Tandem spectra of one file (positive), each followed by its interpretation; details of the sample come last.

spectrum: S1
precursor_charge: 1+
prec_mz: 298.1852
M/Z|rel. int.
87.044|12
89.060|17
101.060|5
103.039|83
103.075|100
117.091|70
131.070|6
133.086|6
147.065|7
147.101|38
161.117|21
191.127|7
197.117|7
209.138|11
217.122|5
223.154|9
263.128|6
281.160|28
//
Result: Peaks explained: 117.091 C6H13O2+, 103.075 C5H11O2+, 103.039 C4H7O3+. Likely formula C12H24O7 ([M+NH4]+, ion C12H28NO7+). It comes off at 4.0 min.

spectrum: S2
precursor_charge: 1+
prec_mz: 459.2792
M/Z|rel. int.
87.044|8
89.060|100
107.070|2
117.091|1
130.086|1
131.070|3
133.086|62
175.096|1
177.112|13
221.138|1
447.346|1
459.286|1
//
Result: Assigned ions: 177.112 C8H17O4+, 89.060 C4H9O2+, 87.044 C4H7O2+. Composition C20H43O11+; not identified further. It comes off at 4.0 min.

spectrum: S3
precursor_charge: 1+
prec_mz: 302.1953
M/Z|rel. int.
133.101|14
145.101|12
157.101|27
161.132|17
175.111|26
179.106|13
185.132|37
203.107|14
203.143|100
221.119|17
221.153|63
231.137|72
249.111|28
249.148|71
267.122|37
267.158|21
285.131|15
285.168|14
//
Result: Peaks explained: 249.148 C15H21O3+, 231.137 C15H19O2+, 221.153 C14H21O2+, 203.143 C14H19O+, 185.132 C14H17+, 157.101 C12H13+. Likely formula C15H24O5 ([M+NH4]+, ion C15H28NO5+). It comes off at 4.0 min.

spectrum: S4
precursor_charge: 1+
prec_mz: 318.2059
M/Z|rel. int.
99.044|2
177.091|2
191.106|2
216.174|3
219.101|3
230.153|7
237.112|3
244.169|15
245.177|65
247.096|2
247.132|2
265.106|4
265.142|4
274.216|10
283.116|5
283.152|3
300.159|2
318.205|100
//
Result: Assigned ions: 274.216 C18H28NO+, 244.169 C16H22NO+. Composition C19H28NO3+; not identified further. It comes off at 4.1 min.

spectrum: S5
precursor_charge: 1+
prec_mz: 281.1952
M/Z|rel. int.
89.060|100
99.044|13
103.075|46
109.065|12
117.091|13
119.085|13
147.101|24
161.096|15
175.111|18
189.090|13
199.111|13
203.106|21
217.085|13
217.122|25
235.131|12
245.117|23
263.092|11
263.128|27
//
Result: Main product ions: 147.101 C7H15O3+, 119.085 C9H11+, 117.091 C6H13O2+, 103.075 C5H11O2+, 99.044 C5H7O2+, 89.060 C4H9O2+. Likely formula C13H28O6 ([M+H]+, ion C13H29O6+). It comes off at 4.1 min.

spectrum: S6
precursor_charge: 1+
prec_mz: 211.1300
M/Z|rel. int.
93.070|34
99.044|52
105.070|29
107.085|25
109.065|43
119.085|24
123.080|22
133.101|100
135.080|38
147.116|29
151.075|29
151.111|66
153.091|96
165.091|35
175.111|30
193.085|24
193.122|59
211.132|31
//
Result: Fragments: 193.122 C12H17O2+, 153.091 C9H13O2+, 151.111 C10H15O+. Composition C12H19O3+; not identified further. It comes off at 4.1 min.

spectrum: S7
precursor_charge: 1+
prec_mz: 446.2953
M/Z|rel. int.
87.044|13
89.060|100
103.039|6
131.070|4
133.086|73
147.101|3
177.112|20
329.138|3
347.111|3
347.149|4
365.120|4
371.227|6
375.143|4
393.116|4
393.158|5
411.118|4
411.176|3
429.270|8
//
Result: Fragment formulas: 429.270 C19H41O10+, 177.112 C8H17O4+, 89.060 C4H9O2+, 87.044 C4H7O2+. Likely formula C19H40O10 ([M+NH4]+, ion C19H44NO10+). It comes off at 4.1 min.
Candidates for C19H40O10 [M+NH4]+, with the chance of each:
0.12 nonaethylene glycol monomethyl ether, COCCOCCOCCOCCOCCOCCOCCOCCOCCO
0.03 CC(O)COCCOCCOCCOCCOCCOCCOCCOCCO
0.85 none of these

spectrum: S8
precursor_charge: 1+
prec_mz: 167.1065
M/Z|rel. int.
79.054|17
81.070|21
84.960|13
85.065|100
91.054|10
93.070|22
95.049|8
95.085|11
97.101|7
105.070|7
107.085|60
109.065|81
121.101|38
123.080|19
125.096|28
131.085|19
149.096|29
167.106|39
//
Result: Fragments: 149.096 C10H13O+, 125.096 C8H13O+, 109.065 C7H9O+, 107.085 C8H11+, 93.070 C7H9+, 85.065 C5H9O+. Composition C10H15O2+; not identified further. It comes off at 4.2 min.

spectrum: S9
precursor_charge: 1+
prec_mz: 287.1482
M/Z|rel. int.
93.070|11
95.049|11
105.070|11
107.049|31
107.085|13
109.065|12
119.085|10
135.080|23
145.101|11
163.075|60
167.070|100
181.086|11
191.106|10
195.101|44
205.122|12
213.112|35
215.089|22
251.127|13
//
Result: Fragments: 213.112 C11H17O4+, 195.101 C11H15O3+, 167.070 C9H11O3+, 107.049 C7H7O+. Ion formula probably C14H23O6+. It comes off at 4.2 min.

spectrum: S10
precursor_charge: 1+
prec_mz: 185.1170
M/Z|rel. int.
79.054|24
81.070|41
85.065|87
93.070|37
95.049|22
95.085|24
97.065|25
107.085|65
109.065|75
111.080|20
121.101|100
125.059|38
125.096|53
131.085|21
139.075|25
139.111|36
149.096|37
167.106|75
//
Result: Peaks explained: 167.106 C10H15O2+, 109.065 C7H9O+, 85.065 C5H9O+. Likely formula C10H16O3 ([M+H]+, ion C10H17O3+). It comes off at 4.2 min.
Candidates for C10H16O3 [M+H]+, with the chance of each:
0.14 3-isopropenyl-6-oxoheptanoic acid, C=C(C)C(CCC(C)=O)CC(=O)O
0.86 none of these

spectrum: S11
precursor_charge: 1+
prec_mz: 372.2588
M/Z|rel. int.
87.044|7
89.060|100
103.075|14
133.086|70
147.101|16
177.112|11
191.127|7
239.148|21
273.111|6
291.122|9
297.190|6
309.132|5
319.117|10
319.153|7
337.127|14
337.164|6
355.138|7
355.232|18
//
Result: Fragment formulas: 355.232 C16H35O8+, 239.148 C10H23O6+, 147.101 C7H15O3+, 89.060 C4H9O2+. Likely formula C16H34O8 ([M+NH4]+, ion C16H38NO8+). It comes off at 4.2 min.
Candidates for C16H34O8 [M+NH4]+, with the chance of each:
0.10 CC(CO)OCC(C)OCCOCCOCCOCCOCCO (in silico)
0.06 CC(O)COC(C)COCCOCCOCCOCCOCCO (in silico)
0.84 none of these

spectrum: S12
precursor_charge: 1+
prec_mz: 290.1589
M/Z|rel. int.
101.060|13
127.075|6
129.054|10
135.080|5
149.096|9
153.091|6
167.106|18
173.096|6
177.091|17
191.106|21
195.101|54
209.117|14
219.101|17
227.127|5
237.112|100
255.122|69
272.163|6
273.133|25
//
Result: Fragment formulas: 273.133 C13H21O6+, 255.122 C13H19O5+, 237.112 C13H17O4+, 195.101 C11H15O3+, 191.106 C12H15O2+, 167.106 C10H15O2+. Likely formula C13H20O6 ([M+NH4]+, ion C13H24NO6+). It comes off at 4.2 min.

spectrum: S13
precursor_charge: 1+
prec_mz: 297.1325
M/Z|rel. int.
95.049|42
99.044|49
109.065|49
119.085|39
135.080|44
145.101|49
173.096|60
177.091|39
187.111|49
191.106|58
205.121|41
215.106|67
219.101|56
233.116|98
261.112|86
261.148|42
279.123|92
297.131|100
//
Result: Main product ions: 279.123 C15H19O5+, 233.116 C14H17O3+. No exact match. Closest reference: artemisinin, CC1CCC2C(C)C(=O)OC3OC4(C)CCC1C32OO4 ([M+H-H2O]+ 265.1434), shifted by +31.9898 (+O2). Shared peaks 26, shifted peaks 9. That gives C15H21O6+. The formula is firmer than the structure. It comes off at 4.3 min.

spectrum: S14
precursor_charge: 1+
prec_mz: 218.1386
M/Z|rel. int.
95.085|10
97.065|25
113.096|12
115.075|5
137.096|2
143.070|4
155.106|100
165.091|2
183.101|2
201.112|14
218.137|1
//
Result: Composition C10H20NO4+; not identified further. It comes off at 4.3 min.

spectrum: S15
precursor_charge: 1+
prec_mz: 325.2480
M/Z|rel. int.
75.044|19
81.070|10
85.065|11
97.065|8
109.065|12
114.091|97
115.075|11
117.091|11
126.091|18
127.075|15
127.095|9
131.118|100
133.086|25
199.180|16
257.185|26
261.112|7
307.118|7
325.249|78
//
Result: Fragments: 257.185 C13H25N2O3+, 131.118 C6H15N2O+, 114.091 C6H12NO+. Composition C18H33N2O3+; not identified further. It comes off at 4.3 min.

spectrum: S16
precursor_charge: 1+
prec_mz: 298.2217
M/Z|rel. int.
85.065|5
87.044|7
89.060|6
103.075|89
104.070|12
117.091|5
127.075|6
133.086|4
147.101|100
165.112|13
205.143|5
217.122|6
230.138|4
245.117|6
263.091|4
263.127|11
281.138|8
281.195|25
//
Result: Assigned ions: 281.195 C13H29O6+, 165.112 C7H17O4+, 147.101 C7H15O3+, 103.075 C5H11O2+. Likely formula C13H28O6 ([M+NH4]+, ion C13H32NO6+). It comes off at 4.4 min.

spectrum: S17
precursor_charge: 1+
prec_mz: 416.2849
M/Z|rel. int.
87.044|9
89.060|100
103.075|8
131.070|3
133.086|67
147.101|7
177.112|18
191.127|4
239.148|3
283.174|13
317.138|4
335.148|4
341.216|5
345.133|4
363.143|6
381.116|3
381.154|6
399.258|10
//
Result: Fragment formulas: 283.174 C12H27O7+, 177.112 C8H17O4+, 89.060 C4H9O2+. Likely formula C18H38O9 ([M+NH4]+, ion C18H42NO9+). Likely class: Organooxygen compounds. It comes off at 4.4 min.

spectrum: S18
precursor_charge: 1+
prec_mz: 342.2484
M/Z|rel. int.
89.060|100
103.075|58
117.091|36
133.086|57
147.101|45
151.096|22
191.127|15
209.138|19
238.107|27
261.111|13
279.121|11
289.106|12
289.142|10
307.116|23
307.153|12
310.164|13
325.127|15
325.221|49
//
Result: Peaks explained: 325.221 C15H33O7+, 103.075 C5H11O2+, 89.060 C4H9O2+. Likely formula C15H32O7 ([M+NH4]+, ion C15H36NO7+). It comes off at 4.4 min.

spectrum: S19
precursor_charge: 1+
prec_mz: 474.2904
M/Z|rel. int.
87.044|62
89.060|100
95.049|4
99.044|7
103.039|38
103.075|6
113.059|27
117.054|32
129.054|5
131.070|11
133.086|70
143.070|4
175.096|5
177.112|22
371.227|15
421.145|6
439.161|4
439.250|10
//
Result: Assigned ions: 103.039 C4H7O3+, 89.060 C4H9O2+, 87.044 C4H7O2+. Likely formula C20H40O11 ([M+NH4]+, ion C20H44NO11+). It comes off at 4.5 min.

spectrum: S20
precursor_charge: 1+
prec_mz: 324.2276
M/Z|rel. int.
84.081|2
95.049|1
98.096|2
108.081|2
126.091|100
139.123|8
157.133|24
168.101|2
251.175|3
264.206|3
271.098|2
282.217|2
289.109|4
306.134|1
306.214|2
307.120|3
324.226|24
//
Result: Fragment formulas: 157.133 C8H17N2O+, 139.123 C8H15N2+, 126.091 C7H12NO+. Likely formula C17H29N3O3 ([M+H]+, ion C17H30N3O3+). It comes off at 4.5 min.
